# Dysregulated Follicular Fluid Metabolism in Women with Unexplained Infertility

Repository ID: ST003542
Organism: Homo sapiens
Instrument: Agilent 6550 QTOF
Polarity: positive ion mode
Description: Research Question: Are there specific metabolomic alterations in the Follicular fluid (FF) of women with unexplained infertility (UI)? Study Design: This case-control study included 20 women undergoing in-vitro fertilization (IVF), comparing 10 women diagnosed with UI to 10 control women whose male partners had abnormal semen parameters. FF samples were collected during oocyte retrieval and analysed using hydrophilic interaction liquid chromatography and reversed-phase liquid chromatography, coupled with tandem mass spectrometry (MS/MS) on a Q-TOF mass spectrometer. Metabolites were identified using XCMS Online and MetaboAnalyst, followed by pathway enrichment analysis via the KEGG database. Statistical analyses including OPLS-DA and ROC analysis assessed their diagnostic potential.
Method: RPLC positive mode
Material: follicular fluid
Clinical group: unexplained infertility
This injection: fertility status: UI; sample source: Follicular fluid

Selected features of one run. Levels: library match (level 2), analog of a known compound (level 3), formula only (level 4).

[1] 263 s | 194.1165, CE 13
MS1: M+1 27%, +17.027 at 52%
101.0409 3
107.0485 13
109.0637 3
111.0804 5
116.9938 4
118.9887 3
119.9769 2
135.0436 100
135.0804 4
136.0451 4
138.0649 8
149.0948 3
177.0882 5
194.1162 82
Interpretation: The ion is C11H16NO2+. Confidence 1.00.
Peak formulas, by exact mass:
  194.1162 C11H16NO2+ precursor
  135.0804 C9H11O+ (C2H5NO lost)
  135.0436 C8H7O2+ (C3H9N lost)
  111.0804 C7H11O+ (C4H5NO lost)
  107.0485 C7H7O+ (C4H9NO lost)

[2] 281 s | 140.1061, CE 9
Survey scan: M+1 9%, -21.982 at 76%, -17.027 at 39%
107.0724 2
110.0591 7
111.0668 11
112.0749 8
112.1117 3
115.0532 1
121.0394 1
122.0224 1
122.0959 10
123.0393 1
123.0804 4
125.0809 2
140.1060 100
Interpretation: The ion is C8H14NO+. Confidence 1.00.
Peak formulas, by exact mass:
  140.1060 C8H14NO+ precursor
  123.0804 C8H11O+ (NH3 lost)
  122.0959 C8H12N+ (H2O lost)
  112.1117 C7H14N+ (CO lost)
  112.0749 C6H10NO+ (C2H4 lost)
  110.0591 C6H8NO+ (C2H6 lost)
  107.0724 C7H9N+•

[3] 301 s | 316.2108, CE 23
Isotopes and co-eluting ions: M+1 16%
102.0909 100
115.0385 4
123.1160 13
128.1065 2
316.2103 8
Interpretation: Ion C16H30NO5+, likely [M+H]+ of C16H29NO5; structure open. Class: Fatty Acyls. Confidence 0.91.
Peak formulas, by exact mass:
  316.2103 C16H30NO5+ precursor
  123.1160 C9H15+ (C7H15NO5 lost)
  115.0385 C5H7O3+
  102.0909 C5H12NO+
Ranked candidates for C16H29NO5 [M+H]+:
  COC(=O)CCC(=O)OCCN1C(C)(C)CC(O)CC1(C)C (0.08)
  CC1(C)CC(OC(=O)CCCC(=O)O)CC(C)(C)N1CCO (in silico) (0.03)
  COC(=O)CCC(=O)OC1CC(C)(C)N(CCO)C(C)(C)C1 (in silico) (0.03)
  other (0.86)

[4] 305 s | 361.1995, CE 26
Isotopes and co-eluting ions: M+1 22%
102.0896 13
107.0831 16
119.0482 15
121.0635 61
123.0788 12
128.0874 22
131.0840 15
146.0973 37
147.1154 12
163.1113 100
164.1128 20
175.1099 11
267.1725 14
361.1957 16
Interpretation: The ion is C21H29O5+. Class: Steroids and steroid derivatives. Confidence 0.99.
Peak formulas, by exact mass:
  361.1957 C21H29O5+ precursor
  267.1725 C19H23O+ (C2H6O4 lost)
  175.1099 C12H15O+ (C9H14O4 lost)
  163.1113 C11H15O+ (C10H14O4 lost)
  147.1154 C11H15+
  131.0840 C10H11+
  123.0788 C8H11O+
  121.0635 C8H9O+
  119.0482 C8H7O+
Ranked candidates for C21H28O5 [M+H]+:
  Cortisone, CC12CCC(=O)C=C1CCC1C2C(=O)CC2(C)C1CCC2(O)C(=O)CO (0.07)
  11beta,17alpha-dihydroxypregn-4-ene-3,20,21-trione, CC12CCC(=O)C=C1CCC1C2C(O)CC2(C)C1CCC2(O)C(=O)C=O (0.04)
  Aldosterone, CC12CCC(=O)C=C1CCC1C2C(O)CC2(C=O)C(C(=O)CO)CCC12 (0.04)
  other (0.85)

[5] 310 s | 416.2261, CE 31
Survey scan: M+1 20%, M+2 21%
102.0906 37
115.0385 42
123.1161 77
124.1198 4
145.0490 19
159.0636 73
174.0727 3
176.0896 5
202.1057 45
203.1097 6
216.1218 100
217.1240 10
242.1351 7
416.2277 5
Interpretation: Ion C20H34NO8+, likely [M+H]+ of C20H33NO8; structure open. Confidence 0.97.
Peak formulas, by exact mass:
  416.2277 C20H34NO8+ precursor
  216.1218 C10H18NO4+
  202.1057 C9H16NO4+
  159.0636 C7H11O4+
  145.0490 C6H9O4+
  123.1161 C9H15+
  115.0385 C5H7O3+
  102.0906 C5H12NO+
Ranked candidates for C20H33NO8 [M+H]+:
  COC(=O)CCC(=O)OCCN1C(C)(C)CC(OC(=O)CCC(=O)O)CC1(C)C (in silico) (0.17)
  other (0.83)

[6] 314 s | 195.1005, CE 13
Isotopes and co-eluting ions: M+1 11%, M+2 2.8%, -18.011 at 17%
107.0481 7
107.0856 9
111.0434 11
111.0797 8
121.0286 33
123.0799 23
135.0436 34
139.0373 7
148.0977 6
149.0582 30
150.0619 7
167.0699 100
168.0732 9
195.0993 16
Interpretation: Ion C11H15O3+, likely [M+H]+ of C11H14O3; structure open. Confidence 0.93.
Peak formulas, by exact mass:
  195.0993 C11H15O3+ precursor
  167.0699 C9H11O3+ (C2H4 lost)
  149.0582 C9H9O2+ (C2H6O lost)
  139.0373 C7H7O3+ (C4H8 lost)
  135.0436 C8H7O2+ (C3H8O lost)
  123.0799 C8H11O+ (C3H4O2 lost)
  121.0286 C7H5O2+ (C4H10O lost)
  111.0797 C7H11O+ (C4H4O2 lost)
  111.0434 C6H7O2+ (C5H8O lost)
  107.0856 C8H11+ (C3H4O3 lost)
  107.0481 C7H7O+ (C4H8O2 lost)
Ranked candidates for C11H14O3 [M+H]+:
  Ethyl 4-ethoxybenzoate, CCOC(=O)c1ccc(OCC)cc1 (0.31)
  other (0.69)

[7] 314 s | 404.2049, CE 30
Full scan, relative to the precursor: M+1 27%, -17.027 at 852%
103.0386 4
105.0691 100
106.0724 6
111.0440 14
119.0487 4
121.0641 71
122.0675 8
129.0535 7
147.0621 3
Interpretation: Ion C22H30NO6+, likely [M+NH4]+ of C22H26O6; structure open. Confidence 0.95.
Peak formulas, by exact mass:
  129.0535 C6H9O3+
  121.0641 C8H9O+
  119.0487 C8H7O+
  111.0440 C6H7O2+
  105.0691 C8H9+
  103.0386 C4H7O3+
Ranked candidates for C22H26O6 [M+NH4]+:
  Cc1ccc(C2OC3COC(c4ccc(C)cc4)OC3C(C(O)CO)O2)cc1 (0.47)
  Cc1ccc(C2OCC(C(O)C(O)C3COC(c4ccc(C)cc4)O3)O2)cc1 (0.09)
  Cc1ccccc1C1OC2COC(c3ccccc3C)OC2C(C(O)CO)O1 (0.04)
  Cc1ccc(C2OCC(C3OC(c4ccc(C)cc4)OC3C(O)CO)O2)cc1 (0.03)
  other (0.37)

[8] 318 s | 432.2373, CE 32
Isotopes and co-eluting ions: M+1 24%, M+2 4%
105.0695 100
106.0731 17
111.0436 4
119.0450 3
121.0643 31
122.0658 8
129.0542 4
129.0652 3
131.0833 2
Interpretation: Ion C24H34NO6+, likely [M+NH4]+ of C24H30O6; structure open. Confidence 0.99.
Peak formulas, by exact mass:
  121.0643 C8H9O+
  105.0695 C8H9+

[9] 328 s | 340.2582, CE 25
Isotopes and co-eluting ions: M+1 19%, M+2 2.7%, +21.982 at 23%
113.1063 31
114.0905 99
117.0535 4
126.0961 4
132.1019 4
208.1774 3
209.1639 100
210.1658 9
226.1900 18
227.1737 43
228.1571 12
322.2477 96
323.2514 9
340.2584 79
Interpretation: Ion C18H34N3O3+, likely [M+H]+ of C18H33N3O3; structure open. Class: Lactams. Confidence 0.90.
Peak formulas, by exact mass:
  340.2584 C18H34N3O3+ precursor
  322.2477 C18H32N3O2+ (H2O lost)
  228.1571 C12H22NO3+ (C6H12N2 lost)
  227.1737 C12H23N2O2+ (C6H11NO lost)
  226.1900 C12H24N3O+ (C6H10O2 lost)
  209.1639 C12H21N2O+ (C6H13NO2 lost)
  132.1019 C6H14NO2+
  114.0905 C6H12NO+
  113.1063 C6H13N2+
Ranked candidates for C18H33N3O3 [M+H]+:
  O=C1CCCCCNC(=O)CCCCCNC(=O)CCCCCN1 (0.57)
  other (0.43)

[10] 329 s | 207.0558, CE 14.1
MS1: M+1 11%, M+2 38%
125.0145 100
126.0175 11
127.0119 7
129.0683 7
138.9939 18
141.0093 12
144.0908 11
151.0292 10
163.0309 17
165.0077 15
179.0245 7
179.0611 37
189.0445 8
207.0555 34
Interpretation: The ion is C12H12ClO+. Possibly formed in the source. Confidence 0.99.
Peak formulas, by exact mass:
  207.0555 C12H12ClO+ precursor
  189.0445 C12H10Cl+ (H2O lost)
  179.0611 C11H12Cl+ (CO lost)
  179.0245 C10H8ClO+ (C2H4 lost)
  151.0292 C9H8Cl+ (C3H4O lost)
  141.0093 C7H6ClO+ (C5H6 lost)
  138.9939 C7H4ClO+ (C5H8 lost)
  129.0683 C10H9+ (C2H3ClO lost)
  125.0145 C7H6Cl+ (C5H6O lost)

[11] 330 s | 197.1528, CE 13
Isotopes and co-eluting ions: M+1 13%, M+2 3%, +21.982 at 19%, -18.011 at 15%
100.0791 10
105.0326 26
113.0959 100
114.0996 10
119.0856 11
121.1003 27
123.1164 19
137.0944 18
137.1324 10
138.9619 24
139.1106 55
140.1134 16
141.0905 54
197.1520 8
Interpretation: The ion is C12H21O2+. Confidence 0.93.
Peak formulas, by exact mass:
  197.1520 C12H21O2+ precursor
  141.0905 C8H13O2+ (C4H8 lost)
  139.1106 C9H15O+ (C3H6O lost)
  137.1324 C10H17+ (C2H4O2 lost)
  137.0944 C9H13O+ (C3H8O lost)
  123.1164 C9H15+ (C3H6O2 lost)
  121.1003 C9H13+ (C3H8O2 lost)
  119.0856 C9H11+ (C3H10O2 lost)
  113.0959 C7H13O+ (C5H8O lost)

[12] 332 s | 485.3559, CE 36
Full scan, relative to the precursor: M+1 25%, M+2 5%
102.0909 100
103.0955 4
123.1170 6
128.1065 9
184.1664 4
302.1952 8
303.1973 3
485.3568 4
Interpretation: Ion C26H49N2O6+, likely [M+H]+ of C26H48N2O6; structure open. Class: Piperidines. Confidence 0.98.
Peak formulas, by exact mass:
  485.3568 C26H49N2O6+ precursor
  302.1952 C15H28NO5+ (C11H21NO lost)
  128.1065 C7H14NO+
  123.1170 C9H15+
  102.0909 C5H12NO+
Ranked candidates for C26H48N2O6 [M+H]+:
  CC1(C)CC(OC(=O)CCC(=O)OC2CC(C)(C)N(CCO)C(C)(C)C2)CC(C)(C)N1CCO (0.60)
  CCON1C(C)(C)CC(OC(=O)CCC(=O)OC2CC(C)(C)N(OCC)C(C)(C)C2)CC1(C)C (0.04)
  other (0.36)

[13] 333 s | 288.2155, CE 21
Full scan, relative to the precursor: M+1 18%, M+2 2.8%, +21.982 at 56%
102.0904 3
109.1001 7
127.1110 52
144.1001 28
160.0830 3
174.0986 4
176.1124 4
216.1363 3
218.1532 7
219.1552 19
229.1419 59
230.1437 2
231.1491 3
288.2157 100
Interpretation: The ion is C15H30NO4+. Class: Fatty Acyls. Confidence 0.99.
Peak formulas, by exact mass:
  288.2157 C15H30NO4+ precursor
  229.1419 C12H21O4+ (C3H9N lost)
  218.1532 C14H20NO+ (CH10O3 lost)
  144.1001 C7H14NO2+ (C8H16O2 lost)
  127.1110 C8H15O+ (C7H15NO3 lost)
  109.1001 C8H13+ (C7H17NO4 lost)
  102.0904 C5H12NO+ (C10H18O3 lost)

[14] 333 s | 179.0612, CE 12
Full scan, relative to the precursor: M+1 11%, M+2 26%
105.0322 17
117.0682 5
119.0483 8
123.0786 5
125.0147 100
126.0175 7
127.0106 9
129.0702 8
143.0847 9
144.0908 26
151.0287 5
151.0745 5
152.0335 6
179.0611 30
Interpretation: The ion is C11H12Cl+. Possibly formed in the source. Confidence 0.98.
Peak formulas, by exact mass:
  179.0611 C11H12Cl+ precursor
  143.0847 C11H11+ (HCl lost)
  125.0147 C7H6Cl+ (C4H6 lost)
  117.0682 C9H9+ (C2H3Cl lost)

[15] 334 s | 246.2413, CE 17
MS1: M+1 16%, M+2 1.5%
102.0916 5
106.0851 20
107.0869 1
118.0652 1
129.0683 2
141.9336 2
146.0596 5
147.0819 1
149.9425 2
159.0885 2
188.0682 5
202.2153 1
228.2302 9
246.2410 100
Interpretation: The ion is C14H32NO2+. Confidence 0.98.
Peak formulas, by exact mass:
  246.2410 C14H32NO2+ precursor
  228.2302 C14H30NO+ (H2O lost)
  202.2153 C12H28NO+ (C2H4O lost)
  106.0851 C4H12NO2+ (C10H20 lost)
  102.0916 C5H12NO+ (C9H20O lost)
Ranked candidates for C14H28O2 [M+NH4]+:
  Myristic acid, CCCCCCCCCCCCCC(=O)O (0.30)
  other (0.70)

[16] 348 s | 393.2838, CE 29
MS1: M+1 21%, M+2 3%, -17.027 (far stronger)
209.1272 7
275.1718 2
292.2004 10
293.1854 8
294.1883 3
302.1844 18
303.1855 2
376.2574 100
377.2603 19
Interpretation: Ion C21H37N4O3+, likely [M+NH4]+ of C21H33N3O3; structure open. Class: Benzene and substituted derivatives. Confidence 0.90.
Peak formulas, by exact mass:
  376.2574 C21H34N3O3+ (NH3 lost)
  302.1844 C19H26O3+•
  293.1854 C16H25N2O3+ (C5H12N2 lost)
  292.2004 C16H26N3O2+ (C5H11NO lost)
  209.1272 C11H17N2O2+ (C10H20N2O lost)
Ranked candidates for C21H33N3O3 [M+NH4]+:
  CC(C)(C)C(=O)Nc1cc(NC(=O)C(C)(C)C)cc(NC(=O)C(C)(C)C)c1 (0.55)
  N-[3,5-bis(2-methylbutanoylamino)phenyl]-2-methylbutanamide, CCC(C)C(=O)Nc1cc(NC(=O)C(C)CC)cc(NC(=O)C(C)CC)c1 (0.05)
  other (0.40)

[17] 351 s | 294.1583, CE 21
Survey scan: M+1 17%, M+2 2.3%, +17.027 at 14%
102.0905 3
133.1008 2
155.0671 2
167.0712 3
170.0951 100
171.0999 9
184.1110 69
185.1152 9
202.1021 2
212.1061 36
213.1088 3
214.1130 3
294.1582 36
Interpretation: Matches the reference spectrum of ondansetron. Formula C18H19N3O, ion [M+H]+, structure Cc1nccn1CC1CCc2c(c3ccccc3n2C)C1=O.
Peak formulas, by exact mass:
  294.1582 C18H20N3O+ precursor
  212.1061 C14H14NO+ (C4H6N2 lost)
  184.1110 C13H14N+ (C5H6N2O lost)
  170.0951 C12H12N+ (C6H8N2O lost)

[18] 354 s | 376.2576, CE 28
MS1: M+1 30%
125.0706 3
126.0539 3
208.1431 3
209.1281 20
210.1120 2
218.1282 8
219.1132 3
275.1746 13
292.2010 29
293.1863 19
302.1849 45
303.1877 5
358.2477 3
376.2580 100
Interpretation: The ion is C21H34N3O3+. Class: Benzene and substituted derivatives. Confidence 0.94.
Peak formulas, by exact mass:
  376.2580 C21H34N3O3+ precursor
  358.2477 C21H32N3O2+ (H2O lost)
  302.1849 C17H24N3O2+ (C4H10O lost)
  293.1863 C19H23N3+•
  292.2010 C16H26N3O2+ (C5H8O lost)
  275.1746 C16H23N2O2+ (C5H11NO lost)
  218.1282 C12H16N3O+ (C9H18O2 lost)
  210.1120 C11H16NO3+ (C10H18N2 lost)
  209.1281 C11H17N2O2+ (C10H17NO lost)
  208.1431 C11H18N3O+ (C10H16O2 lost)
  126.0539 C6H8NO2+
  125.0706 C6H9N2O+

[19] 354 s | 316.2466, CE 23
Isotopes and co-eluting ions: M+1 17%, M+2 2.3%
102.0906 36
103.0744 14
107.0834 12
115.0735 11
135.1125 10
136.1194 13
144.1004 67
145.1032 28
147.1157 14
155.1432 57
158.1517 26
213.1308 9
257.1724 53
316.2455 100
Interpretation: The ion is C17H34NO4+. Class: Fatty Acyls. Confidence 0.98.
Peak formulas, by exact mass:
  316.2455 C17H34NO4+ precursor
  257.1724 C14H25O4+ (C3H9N lost)
  147.1157 C11H15+ (C6H19NO4 lost)
  144.1004 C7H14NO2+ (C10H20O2 lost)
  103.0744 C5H11O2+
  102.0906 C5H12NO+

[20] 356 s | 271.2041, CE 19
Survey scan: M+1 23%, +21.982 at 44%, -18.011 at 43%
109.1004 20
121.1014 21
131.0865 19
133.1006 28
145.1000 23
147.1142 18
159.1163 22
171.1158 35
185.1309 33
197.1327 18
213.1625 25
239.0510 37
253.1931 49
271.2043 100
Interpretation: The ion is C19H27O+. Confidence 1.00.
Peak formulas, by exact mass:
  271.2043 C19H27O+ precursor
  253.1931 C19H25+ (H2O lost)
  213.1625 C16H21+ (C3H6O lost)
  185.1309 C14H17+ (C5H10O lost)
  171.1158 C13H15+ (C6H12O lost)
  159.1163 C12H15+ (C7H12O lost)
  145.1000 C11H13+ (C8H14O lost)
  133.1006 C10H13+ (C9H14O lost)
  121.1014 C9H13+ (C10H14O lost)
  109.1004 C8H13+ (C11H14O lost)
